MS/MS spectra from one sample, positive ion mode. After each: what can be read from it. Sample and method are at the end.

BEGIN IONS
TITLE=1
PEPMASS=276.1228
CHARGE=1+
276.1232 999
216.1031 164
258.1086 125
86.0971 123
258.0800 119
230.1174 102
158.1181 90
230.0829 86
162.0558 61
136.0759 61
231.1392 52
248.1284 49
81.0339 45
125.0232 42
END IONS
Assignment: Ion formula C15H18NO4+; adduct and structure open. It comes off at 559 s.
Peak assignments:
81.0339 C5H5O+
86.0971 C5H12N+
125.0232 C6H5O3+
136.0759 C8H10NO+
162.0558 C9H8NO2+
216.1031 C13H14NO2+ loss of C2H4O2
230.0829 C13H12NO3+ loss of C2H6O
248.1284 C14H18NO3+ loss of CO
276.1232 precursor

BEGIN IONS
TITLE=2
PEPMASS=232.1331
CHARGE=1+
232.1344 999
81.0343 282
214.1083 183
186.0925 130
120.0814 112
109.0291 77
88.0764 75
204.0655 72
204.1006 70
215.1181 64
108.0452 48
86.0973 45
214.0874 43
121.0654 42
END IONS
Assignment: Ion formula C14H18NO2+; adduct and structure open. It comes off at 559 s.
Peak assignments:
81.0343 C5H5O+
86.0973 C5H12N+
88.0764 C4H10NO+
108.0452 C6H6NO+
109.0291 C6H5O2+
120.0814 C8H10N+
121.0654 C8H9O+
186.0925 C12H12NO+ loss of C2H6O
232.1344 precursor

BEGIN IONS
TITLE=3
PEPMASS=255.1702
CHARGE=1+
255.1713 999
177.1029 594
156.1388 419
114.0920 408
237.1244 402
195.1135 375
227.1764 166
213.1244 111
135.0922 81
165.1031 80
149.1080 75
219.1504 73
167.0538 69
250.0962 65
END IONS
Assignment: Ion formula probably C13H23N2O3+. It comes off at 560 s.
Peak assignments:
114.0920 C6H12NO+
135.0922 C8H11N2+
149.1080 C9H13N2+
156.1388 C9H18NO+ loss of C4H5NO2
165.1031 C9H13N2O+ loss of C4H10O2
177.1029 C10H13N2O+ loss of C3H10O2
195.1135 C10H15N2O2+ loss of C3H8O
213.1244 C10H17N2O3+ loss of C3H6
219.1504 C13H19N2O+ loss of 2 H2O
227.1764 C12H23N2O2+ loss of CO
255.1713 precursor

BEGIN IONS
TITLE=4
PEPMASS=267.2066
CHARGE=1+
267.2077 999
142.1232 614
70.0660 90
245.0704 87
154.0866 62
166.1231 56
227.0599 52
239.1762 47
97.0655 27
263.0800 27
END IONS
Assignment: Ion formula C15H27N2O2+; adduct and structure open. It comes off at 560 s.
Peak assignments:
70.0660 C4H8N+
97.0655 C6H9O+
142.1232 C8H16NO+
154.0866 C8H12NO2+
166.1231 C10H16NO+
239.1762 C13H23N2O2+ loss of C2H4
267.2077 precursor

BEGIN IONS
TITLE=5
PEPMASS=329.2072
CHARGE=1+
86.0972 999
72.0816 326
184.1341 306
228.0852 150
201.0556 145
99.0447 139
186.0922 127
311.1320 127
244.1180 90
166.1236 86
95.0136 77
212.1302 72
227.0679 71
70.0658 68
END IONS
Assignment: Ion C16H29N2O5+, likely [M+H]+ of C16H28N2O5; structure open. It comes off at 561 s.
Peak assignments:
70.0658 C4H8N+
72.0816 C4H10N+
86.0972 C5H12N+
95.0136 C5H3O2+
99.0447 C5H7O2+
166.1236 C10H16NO+
184.1341 C10H18NO2+

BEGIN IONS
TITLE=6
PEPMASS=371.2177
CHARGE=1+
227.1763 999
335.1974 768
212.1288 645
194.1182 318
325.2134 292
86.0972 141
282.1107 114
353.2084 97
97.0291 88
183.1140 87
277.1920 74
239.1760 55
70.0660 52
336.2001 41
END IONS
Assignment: Ion formula C18H31N2O6+; adduct and structure open. It comes off at 561 s.
Peak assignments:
70.0660 C4H8N+
86.0972 C5H12N+
97.0291 C5H5O2+
183.1140 C9H15N2O2+
194.1182 C11H16NO2+
212.1288 C11H18NO3+
227.1763 C12H23N2O2+
239.1760 C13H23N2O2+
277.1920 C16H25N2O2+ loss of C2H6O4
282.1107 C14H18O6+•
325.2134 C17H29N2O4+ loss of CH2O2
335.1974 C18H27N2O4+ loss of 2 H2O
353.2084 C18H29N2O5+ loss of H2O

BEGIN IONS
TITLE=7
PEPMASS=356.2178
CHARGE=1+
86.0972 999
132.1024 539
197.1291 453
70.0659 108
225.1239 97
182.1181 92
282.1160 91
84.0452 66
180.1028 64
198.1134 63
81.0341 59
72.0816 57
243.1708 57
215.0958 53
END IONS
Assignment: Ion formula C17H30N3O5+; adduct and structure open. It comes off at 562 s.
Peak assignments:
70.0659 C4H8N+
72.0816 C4H10N+
81.0341 C5H5O+
84.0452 C4H6NO+
86.0972 C5H12N+
132.1024 C6H14NO2+
180.1028 C10H14NO2+
182.1181 C10H16NO2+
197.1291 C10H17N2O2+
198.1134 C10H16NO3+
225.1239 C11H17N2O3+
243.1708 C12H23N2O3+

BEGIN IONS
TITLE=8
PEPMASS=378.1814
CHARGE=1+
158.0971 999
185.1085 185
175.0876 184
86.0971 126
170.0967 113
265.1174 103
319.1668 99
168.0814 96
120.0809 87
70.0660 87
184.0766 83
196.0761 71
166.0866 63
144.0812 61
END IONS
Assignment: Ion C22H24N3O3+, likely [M+H]+ of C22H23N3O3; structure open. It comes off at 563 s.
Peak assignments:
70.0660 C4H8N+
86.0971 C5H12N+
120.0809 C8H10N+
144.0812 C10H10N+
158.0971 C11H12N+
166.0866 C9H12NO2+
168.0814 C12H10N+
170.0967 C12H12N+
175.0876 C10H11N2O+
184.0766 C12H10NO+
185.1085 C12H13N2+
196.0761 C13H10NO+

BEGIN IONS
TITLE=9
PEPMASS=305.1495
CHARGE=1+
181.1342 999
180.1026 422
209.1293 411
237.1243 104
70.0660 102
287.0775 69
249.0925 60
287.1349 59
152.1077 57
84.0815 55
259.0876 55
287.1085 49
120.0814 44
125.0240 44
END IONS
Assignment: Ion formula C16H21N2O4+; adduct and structure open. It comes off at 563 s.
Peak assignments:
70.0660 C4H8N+
84.0815 C5H10N+
120.0814 C8H10N+
125.0240 C6H5O3+
152.1077 C9H14NO+
180.1026 C10H14NO2+
181.1342 C10H17N2O+
209.1293 C11H17N2O2+ loss of C5H4O2
237.1243 C12H17N2O3+ loss of C4H4O

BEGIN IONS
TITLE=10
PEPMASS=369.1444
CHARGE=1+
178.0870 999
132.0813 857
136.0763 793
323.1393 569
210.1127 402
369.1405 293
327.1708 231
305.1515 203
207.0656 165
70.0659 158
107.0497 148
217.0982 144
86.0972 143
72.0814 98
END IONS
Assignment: Ion C20H21N2O5+, likely [M+H]+ of C20H20N2O5; structure open. It comes off at 563 s.
Peak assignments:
70.0659 C4H8N+
72.0814 C4H10N+
86.0972 C5H12N+
107.0497 C7H7O+
132.0813 C9H10N+
136.0763 C8H10NO+
178.0870 C10H12NO2+
207.0656 C11H11O4+
210.1127 C11H16NO3+
217.0982 C12H13N2O2+

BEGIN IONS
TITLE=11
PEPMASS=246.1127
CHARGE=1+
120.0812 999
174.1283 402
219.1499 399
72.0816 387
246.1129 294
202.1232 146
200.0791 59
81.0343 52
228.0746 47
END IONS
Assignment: Ion formula C14H16NO3+; adduct and structure open. It comes off at 564 s.
Peak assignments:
72.0816 C4H10N+
81.0343 C5H5O+
120.0812 C8H10N+
174.1283 C12H16N+ loss of C2O3
202.1232 C13H16NO+ loss of CO2
246.1129 precursor

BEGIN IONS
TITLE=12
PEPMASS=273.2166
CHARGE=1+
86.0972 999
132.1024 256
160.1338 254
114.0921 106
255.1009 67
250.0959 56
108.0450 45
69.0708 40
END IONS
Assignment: Ion C14H29N2O3+, likely [M+H]+ of C14H28N2O3; structure open. It comes off at 565 s.
Peak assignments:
69.0708 C5H9+
86.0972 C5H12N+
108.0450 C6H6NO+
114.0921 C6H12NO+
132.1024 C6H14NO2+
160.1338 C8H18NO2+

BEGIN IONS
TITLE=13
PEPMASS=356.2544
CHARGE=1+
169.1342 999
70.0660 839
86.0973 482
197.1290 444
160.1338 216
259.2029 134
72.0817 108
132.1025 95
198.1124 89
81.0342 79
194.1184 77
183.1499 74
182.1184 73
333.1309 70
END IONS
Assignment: Ion C18H34N3O4+, likely [M+H]+ of C18H33N3O4; structure open. It comes off at 566 s.
Peak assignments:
70.0660 C4H8N+
72.0817 C4H10N+
81.0342 C5H5O+
86.0973 C5H12N+
132.1025 C6H14NO2+
160.1338 C8H18NO2+
169.1342 C9H17N2O+
182.1184 C10H16NO2+
183.1499 C10H19N2O+
194.1184 C11H16NO2+
197.1290 C10H17N2O2+
198.1124 C10H16NO3+
259.2029 C13H27N2O3+ loss of C5H7NO

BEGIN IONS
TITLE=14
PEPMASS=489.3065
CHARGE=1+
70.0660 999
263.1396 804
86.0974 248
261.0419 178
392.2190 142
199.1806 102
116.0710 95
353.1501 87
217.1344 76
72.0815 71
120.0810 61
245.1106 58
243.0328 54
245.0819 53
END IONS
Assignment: Ion C26H41N4O5+, likely [M+H]+ of C26H40N4O5; structure open. It comes off at 566 s.
Structure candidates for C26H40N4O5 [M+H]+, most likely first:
CCC(C)C(NC(=O)C(N)CC(C)C)C(=O)N1CCCC1C(=O)NC(Cc1ccccc1)C(=O)O (in silico): 7%
CC(C)CC(N)C(=O)NC(CC(C)C)C(=O)N1CCCC1C(=O)NC(Cc1ccccc1)C(=O)O (in silico): 5%
CCC(C)C(N)C(=O)NC(C(=O)N1CCCC1C(=O)NC(Cc1ccccc1)C(=O)O)C(C)CC (in silico): 4%
CCC(C)C(N)C(=O)NC(CC(C)C)C(=O)N1CCCC1C(=O)NC(Cc1ccccc1)C(=O)O (in silico): 3%
none of these: 81%
Peak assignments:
70.0660 C4H8N+
72.0815 C4H10N+
86.0974 C5H12N+
116.0710 C5H10NO2+
120.0810 C8H10N+
199.1806 C11H23N2O+
217.1344 C13H17N2O+
245.0819 C14H13O4+
263.1396 C14H19N2O3+
392.2190 C20H30N3O5+ loss of C6H11N

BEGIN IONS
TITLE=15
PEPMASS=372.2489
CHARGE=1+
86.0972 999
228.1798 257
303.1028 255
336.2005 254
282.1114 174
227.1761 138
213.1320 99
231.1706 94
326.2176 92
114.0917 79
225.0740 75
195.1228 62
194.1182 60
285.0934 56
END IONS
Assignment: Ion C18H34N3O5+, likely [M+H]+ of C18H33N3O5; structure open. It comes off at 566 s.
Peak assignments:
86.0972 C5H12N+
114.0917 C6H12NO+
194.1182 C11H16NO2+
195.1228 C8H19O5+
227.1761 C12H23N2O2+
231.1706 C11H23N2O3+

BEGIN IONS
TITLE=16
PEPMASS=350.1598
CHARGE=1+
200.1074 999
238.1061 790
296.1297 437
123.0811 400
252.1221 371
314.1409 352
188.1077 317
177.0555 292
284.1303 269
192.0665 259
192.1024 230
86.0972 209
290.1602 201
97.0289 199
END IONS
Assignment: Ion C18H24NO6+, likely [M+H]+ of C18H23NO6; structure open. It comes off at 567 s.
Peak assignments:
86.0972 C5H12N+
97.0289 C5H5O2+
123.0811 C8H11O+
177.0555 C10H9O3+
188.1077 C12H14NO+
192.0665 C10H10NO3+
192.1024 C11H14NO2+
200.1074 C13H14NO+
284.1303 C17H18NO3+ loss of CH6O3
296.1297 C18H18NO3+ loss of 3 H2O
314.1409 C18H20NO4+ loss of 2 H2O

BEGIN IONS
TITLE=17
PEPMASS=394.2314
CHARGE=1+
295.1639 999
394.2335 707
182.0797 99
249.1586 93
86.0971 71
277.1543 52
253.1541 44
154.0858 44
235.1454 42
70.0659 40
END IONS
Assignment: Ion C18H33N3NaO5+, likely [M+Na]+ of C18H33N3O5; structure open. It comes off at 567 s.
Peak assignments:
70.0659 C4H8N+
86.0971 C5H12N+
182.0797 C7H13NNaO3+
235.1454 C13H19N2O2+
249.1586 C12H22N2NaO2+
253.1541 C11H22N2NaO3+
277.1543 C13H22N2NaO3+
295.1639 C13H24N2NaO4+ loss of C5H9NO
394.2335 precursor

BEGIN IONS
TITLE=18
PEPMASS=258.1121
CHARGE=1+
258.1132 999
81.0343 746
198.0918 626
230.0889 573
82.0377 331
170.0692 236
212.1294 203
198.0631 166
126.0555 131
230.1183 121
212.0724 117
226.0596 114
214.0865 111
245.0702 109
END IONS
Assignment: Ion formula C15H16NO3+; adduct and structure open. It comes off at 567 s.
Peak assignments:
81.0343 C5H5O+
126.0555 C6H8NO2+
198.0918 C13H12NO+ loss of C2H4O2
212.0724 C13H10NO2+ loss of C2H6O
214.0865 C13H12NO2+ loss of C2H4O
230.1183 C14H16NO2+ loss of CO
258.1132 precursor

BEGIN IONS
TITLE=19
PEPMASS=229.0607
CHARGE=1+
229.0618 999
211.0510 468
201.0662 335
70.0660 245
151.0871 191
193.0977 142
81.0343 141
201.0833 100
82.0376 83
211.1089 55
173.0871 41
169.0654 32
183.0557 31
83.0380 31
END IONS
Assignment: Ion C12H9N2O3+, likely [M+H]+ of C12H8N2O3; structure open. It comes off at 568 s.
Peak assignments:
81.0343 C5H5O+
183.0557 C11H7N2O+ loss of CH2O2
201.0662 C11H9N2O2+ loss of CO
211.0510 C12H7N2O2+ loss of H2O
229.0618 precursor

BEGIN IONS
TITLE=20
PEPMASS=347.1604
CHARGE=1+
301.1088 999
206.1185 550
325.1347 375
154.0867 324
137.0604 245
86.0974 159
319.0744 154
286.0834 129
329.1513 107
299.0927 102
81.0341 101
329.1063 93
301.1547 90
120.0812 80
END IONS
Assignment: Ion formula C18H23N2O5+; adduct and structure open. It comes off at 568 s.
Peak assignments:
81.0341 C5H5O+
86.0974 C5H12N+
120.0812 C8H10N+
137.0604 C8H9O2+
154.0867 C8H12NO2+
206.1185 C12H16NO2+
301.1088 C17H17O5+ loss of CH6N2
329.1513 C18H21N2O4+ loss of H2O

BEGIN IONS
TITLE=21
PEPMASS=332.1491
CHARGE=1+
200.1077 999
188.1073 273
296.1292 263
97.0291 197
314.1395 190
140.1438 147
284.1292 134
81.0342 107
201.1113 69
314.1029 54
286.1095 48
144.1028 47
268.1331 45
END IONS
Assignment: Ion formula C18H22NO5+; adduct and structure open. It comes off at 569 s.
Peak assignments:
81.0342 C5H5O+
97.0291 C5H5O2+
144.1028 C7H14NO2+
188.1073 C12H14NO+
200.1077 C13H14NO+
284.1292 C17H18NO3+ loss of CH4O2
286.1095 C16H16NO4+ loss of C2H6O
296.1292 C18H18NO3+ loss of 2 H2O
314.1395 C18H20NO4+ loss of H2O

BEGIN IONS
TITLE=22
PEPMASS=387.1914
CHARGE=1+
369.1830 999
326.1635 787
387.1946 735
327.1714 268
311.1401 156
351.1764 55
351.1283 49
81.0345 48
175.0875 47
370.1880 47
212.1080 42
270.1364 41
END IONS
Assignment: Ion C21H27N2O5+, likely [M+H]+ of C21H26N2O5; structure open. It comes off at 569 s.
Peak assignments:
81.0345 C5H5O+
175.0875 C10H11N2O+
212.1080 C14H14NO+
311.1401 C18H19N2O3+ loss of C3H8O2
326.1635 C19H22N2O3+•
327.1714 C19H23N2O3+ loss of C2H4O2
369.1830 C21H25N2O4+ loss of H2O
387.1946 precursor

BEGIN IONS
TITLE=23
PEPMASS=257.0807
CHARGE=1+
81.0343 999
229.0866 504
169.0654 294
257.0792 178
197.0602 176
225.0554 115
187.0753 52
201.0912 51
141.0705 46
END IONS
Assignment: Ion formula C15H13O4+; adduct and structure open. It comes off at 569 s.
Peak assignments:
81.0343 C5H5O+
141.0705 C11H9+
169.0654 C12H9O+ loss of C3H4O3
187.0753 C12H11O2+ loss of C3H2O2
197.0602 C13H9O2+ loss of C2H4O2
201.0912 C13H13O2+ loss of C2O2
225.0554 C14H9O3+ loss of CH4O
229.0866 C14H13O3+ loss of CO
257.0792 precursor

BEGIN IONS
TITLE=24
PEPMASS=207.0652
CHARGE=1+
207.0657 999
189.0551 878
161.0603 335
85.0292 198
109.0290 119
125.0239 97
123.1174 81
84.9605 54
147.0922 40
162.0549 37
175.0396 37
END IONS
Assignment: Ion C11H11O4+, likely [M+H]+ of C11H10O4; structure open. It comes off at 570 s.
Peak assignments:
85.0292 C4H5O2+
109.0290 C6H5O2+ loss of C5H6O2
125.0239 C6H5O3+ loss of C5H6O
161.0603 C10H9O2+ loss of CH2O2
175.0396 C10H7O3+ loss of CH4O
189.0551 C11H9O3+ loss of H2O
207.0657 precursor

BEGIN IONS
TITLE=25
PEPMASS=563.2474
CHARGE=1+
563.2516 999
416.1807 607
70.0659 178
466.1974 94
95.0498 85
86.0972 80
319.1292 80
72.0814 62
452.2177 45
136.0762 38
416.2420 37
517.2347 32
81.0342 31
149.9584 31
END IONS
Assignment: Ion C28H36N4NaO7+, likely [M+Na]+ of C28H36N4O7; structure open. It comes off at 570 s.
Peak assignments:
70.0659 C4H8N+
72.0814 C4H10N+
81.0342 C5H5O+
86.0972 C5H12N+
95.0498 C6H7O+
136.0762 C8H10NO+
319.1292 C16H19N2O5+
416.1807 C19H27N3NaO6+
452.2177 C23H31N3NaO5+
466.1974 C23H29N3NaO6+ loss of C5H7NO
563.2516 precursor

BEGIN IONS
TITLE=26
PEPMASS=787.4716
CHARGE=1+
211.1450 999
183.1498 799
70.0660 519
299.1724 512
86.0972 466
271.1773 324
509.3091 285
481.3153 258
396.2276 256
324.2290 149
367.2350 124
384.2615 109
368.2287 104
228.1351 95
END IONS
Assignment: Ion C39H63N8O9+, likely [M+H]+ of C39H62N8O9; structure open. It comes off at 572 s.
Peak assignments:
70.0660 C4H8N+
86.0972 C5H12N+
183.1498 C10H19N2O+
211.1450 C11H19N2O2+
228.1351 C10H18N3O3+
271.1773 C12H23N4O3+
324.2290 C17H30N3O3+
368.2287 C16H34NO8+
509.3091 C24H41N6O6+

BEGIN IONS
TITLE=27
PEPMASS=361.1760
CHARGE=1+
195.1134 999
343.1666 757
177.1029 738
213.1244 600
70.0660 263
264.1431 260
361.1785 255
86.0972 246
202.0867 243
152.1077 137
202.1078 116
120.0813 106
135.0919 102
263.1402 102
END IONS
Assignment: Ion C19H25N2O5+, likely [M+H]+ of C19H24N2O5; structure open. It comes off at 572 s.
Peak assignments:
70.0660 C4H8N+
86.0972 C5H12N+
120.0813 C8H10N+
135.0919 C8H11N2+
152.1077 C9H14NO+
177.1029 C10H13N2O+
195.1134 C10H15N2O2+
202.0867 C12H12NO2+
202.1078 C9H16NO4+
213.1244 C10H17N2O3+
263.1402 C14H19N2O3+ loss of C5H6O2
343.1666 C19H23N2O4+ loss of H2O
361.1785 precursor

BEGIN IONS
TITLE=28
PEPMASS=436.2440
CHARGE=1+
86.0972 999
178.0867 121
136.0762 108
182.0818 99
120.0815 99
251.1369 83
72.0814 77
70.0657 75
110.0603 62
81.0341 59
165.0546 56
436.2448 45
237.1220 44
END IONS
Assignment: Ion formula C22H34N3O6+; adduct and structure open. Another ion of the same compound would help confirm this. It comes off at 573 s.
Peak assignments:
70.0657 C4H8N+
72.0814 C4H10N+
81.0341 C5H5O+
86.0972 C5H12N+
110.0603 C6H8NO+
120.0815 C8H10N+
136.0762 C8H10NO+
165.0546 C9H9O3+
178.0867 C10H12NO2+
182.0818 C9H12NO3+
436.2448 precursor

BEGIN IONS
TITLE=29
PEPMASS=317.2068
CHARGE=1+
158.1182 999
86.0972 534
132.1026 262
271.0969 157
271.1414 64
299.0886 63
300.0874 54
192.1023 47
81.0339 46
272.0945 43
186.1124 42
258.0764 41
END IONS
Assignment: Ion C15H29N2O5+, likely [M+H]+ of C15H28N2O5; structure open. Likely class: Carboxylic acids and derivatives. It comes off at 573 s.
Peak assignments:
81.0339 C5H5O+
86.0972 C5H12N+
132.1026 C6H14NO2+
158.1182 C8H16NO2+
186.1124 C9H16NO3+

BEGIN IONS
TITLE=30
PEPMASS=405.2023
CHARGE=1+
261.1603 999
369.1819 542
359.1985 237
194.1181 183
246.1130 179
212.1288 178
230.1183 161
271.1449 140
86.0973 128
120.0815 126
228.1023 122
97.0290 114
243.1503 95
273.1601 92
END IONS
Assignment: Ion formula C21H29N2O6+; adduct and structure open. Likely class: Carboxylic acids and derivatives. It comes off at 575 s.
Peak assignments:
86.0973 C5H12N+
97.0290 C5H5O2+
120.0815 C8H10N+
194.1181 C11H16NO2+
212.1288 C11H18NO3+
228.1023 C14H14NO2+
230.1183 C14H16NO2+
243.1503 C15H19N2O+
246.1130 C14H16NO3+
261.1603 C15H21N2O2+
271.1449 C16H19N2O2+
273.1601 C16H21N2O2+
359.1985 C20H27N2O4+ loss of CH2O2
369.1819 C21H25N2O4+ loss of 2 H2O

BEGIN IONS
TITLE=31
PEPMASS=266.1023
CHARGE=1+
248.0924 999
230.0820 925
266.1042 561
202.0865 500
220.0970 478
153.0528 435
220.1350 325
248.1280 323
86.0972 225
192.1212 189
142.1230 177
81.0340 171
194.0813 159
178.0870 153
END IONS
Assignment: Ion C13H16NO5+, likely [M+H]+ of C13H15NO5; structure open. It comes off at 575 s.
Peak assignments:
81.0340 C5H5O+
86.0972 C5H12N+
178.0870 C10H12NO2+ loss of C3H4O3
194.0813 C10H12NO3+ loss of C3H4O2
202.0865 C12H12NO2+ loss of CH2O2 + H2O
220.0970 C12H14NO3+ loss of CH2O2
230.0820 C13H12NO3+ loss of 2 H2O
248.0924 C13H14NO4+ loss of H2O
266.1042 precursor

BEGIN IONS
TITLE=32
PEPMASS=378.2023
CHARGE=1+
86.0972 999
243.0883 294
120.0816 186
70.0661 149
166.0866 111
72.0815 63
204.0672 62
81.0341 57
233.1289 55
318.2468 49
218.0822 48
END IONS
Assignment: Ion C19H28N3O5+, likely [M+H]+ of C19H27N3O5; structure open. It comes off at 576 s.
Peak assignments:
70.0661 C4H8N+
72.0815 C4H10N+
81.0341 C5H5O+
86.0972 C5H12N+
120.0816 C8H10N+
166.0866 C9H12NO2+
204.0672 C11H10NO3+
218.0822 C12H12NO3+
233.1289 C13H17N2O2+

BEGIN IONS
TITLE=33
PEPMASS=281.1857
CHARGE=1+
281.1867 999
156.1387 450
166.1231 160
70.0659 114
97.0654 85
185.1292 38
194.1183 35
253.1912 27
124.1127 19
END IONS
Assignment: Ion C15H25N2O3+, likely [M+H]+ of C15H24N2O3; structure open. It comes off at 578 s.
Peak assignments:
70.0659 C4H8N+
97.0654 C6H9O+
124.1127 C8H14N+
156.1387 C9H18NO+
166.1231 C10H16NO+
185.1292 C9H17N2O2+ loss of C6H8O
194.1183 C11H16NO2+ loss of C4H9NO
281.1867 precursor

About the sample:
Source given for the study: cereal vinegar sediment (food)
MS platform: Q Exactive HF-X
Preparation in this study: 100 mg sediment extracted with 80% methanol containing 2-chlorophenylalanine, bead grinding, ultrasonication, centrifugation, 0.22 um filtration. Vanquish UHPLC, HSS T3 column, Q Exactive HF-X, positive mode, DDA HCD.
Material: cereal vinegar sediment
Method: positive mode, HSS T3, Q Exactive HF-X
Extract: 80% methanol
Study: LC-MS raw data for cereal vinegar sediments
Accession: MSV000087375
